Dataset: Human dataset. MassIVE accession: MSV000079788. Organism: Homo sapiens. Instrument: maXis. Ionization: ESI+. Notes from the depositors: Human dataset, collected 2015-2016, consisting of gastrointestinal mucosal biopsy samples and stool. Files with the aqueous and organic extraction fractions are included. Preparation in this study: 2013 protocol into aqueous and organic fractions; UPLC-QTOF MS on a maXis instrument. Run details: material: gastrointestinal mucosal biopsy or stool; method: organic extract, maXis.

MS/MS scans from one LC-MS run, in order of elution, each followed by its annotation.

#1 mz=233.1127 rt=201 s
Mz = 115.0523 height = 20, Mz = 127.0535 height = 14 ion = C10H7+ (C2H11NaO3 lost), Mz = 128.0611 height = 81, Mz = 129.0682 height = 100, Mz = 130.0740 height = 35, Mz = 141.0670 height = 14, Mz = 155.0571 height = 16, Mz = 158.9753 height = 92, Mz = 160.9713 height = 79, Mz = 162.9672 height = 12, Mz = 202.0751 height = 12, Mz = 216.0899 height = 15, Mz = 229.1024 height = 25, Mz = 230.1035 height = 14
Interpretation: The ion is C12H18NaO3+. Another ion of the same compound would help confirm this.

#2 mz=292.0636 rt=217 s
Mz = 122.9984 height = 3, Mz = 128.0607 height = 4, Mz = 129.0691 height = 15 ion = C10H9+ (C6H7Cl2N lost), Mz = 158.9756 height = 100 ion = C7H5Cl2+ (C9H11N lost), Mz = 159.9787 height = 8, Mz = 160.9726 height = 59, Mz = 161.9754 height = 3, Mz = 275.0366 height = 4
Interpretation: The ion is C16H16Cl2N+. Class: Tetralins.

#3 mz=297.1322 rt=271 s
Mz = 103.0535 height = 8 ion = C8H7+ (C7H14O6 lost), Mz = 105.0699 height = 24 ion = C8H9+ (C7H12O6 lost), Mz = 106.0732 height = 6, Mz = 107.0838 height = 3, Mz = 123.0806 height = 4 ion = C8H11O+ (C7H10O5 lost), Mz = 130.1013 height = 2, Mz = 133.0639 height = 100 ion = C9H9O+ (C6H12O5 lost), Mz = 134.0659 height = 12, Mz = 135.0678 height = 3, Mz = 151.0733 height = 2, Mz = 168.1092 height = 2, Mz = 219.1715 height = 3, Mz = 257.2519 height = 2, Mz = 279.2853 height = 2
Interpretation: Ion C15H21O6+, likely [M+H]+ of C15H20O6; structure open.

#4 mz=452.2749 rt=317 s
Mz = 109.1005 height = 12 ion = C8H13+, Mz = 111.0776 height = 8, Mz = 155.0093 height = 12 ion = C3H8O5P+, Mz = 184.0719 height = 9 ion = C5H15NO4P+, Mz = 189.1615 height = 7 ion = C14H21+, Mz = 227.2110 height = 6, Mz = 233.1875 height = 7 ion = C16H25O+, Mz = 237.2191 height = 6 ion = C16H29O+, Mz = 238.2207 height = 6, Mz = 280.2616 height = 20 ion = C18H34NO+ (C3H9O6P lost), Mz = 282.2715 height = 12, Mz = 311.2568 height = 100 ion = C19H35O3+ (C2H8NO4P lost), Mz = 312.2638 height = 11, Mz = 323.2288 height = 6
Interpretation: The ion is C21H43NO7P+. Class: Glycerophospholipids.

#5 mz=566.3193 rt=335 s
Mz = 93.0683 height = 9, Mz = 146.9805 height = 100 ion = C2H5NaO4P+, Mz = 184.0721 height = 100, Mz = 361.2721 height = 29, Mz = 362.2736 height = 12, Mz = 383.2519 height = 24, Mz = 384.2601 height = 10, Mz = 455.1803 height = 14, Mz = 473.1958 height = 20, Mz = 474.2005 height = 9, Mz = 507.2448 height = 85 ion = C25H41NaO7P+ (C3H9N lost), Mz = 508.2494 height = 29, Mz = 509.2531 height = 13, Mz = 566.3195 height = 26 ion = C28H50NNaO7P+ precursor
Interpretation: The ion is C28H50NNaO7P+. Class: Glycerophospholipids.
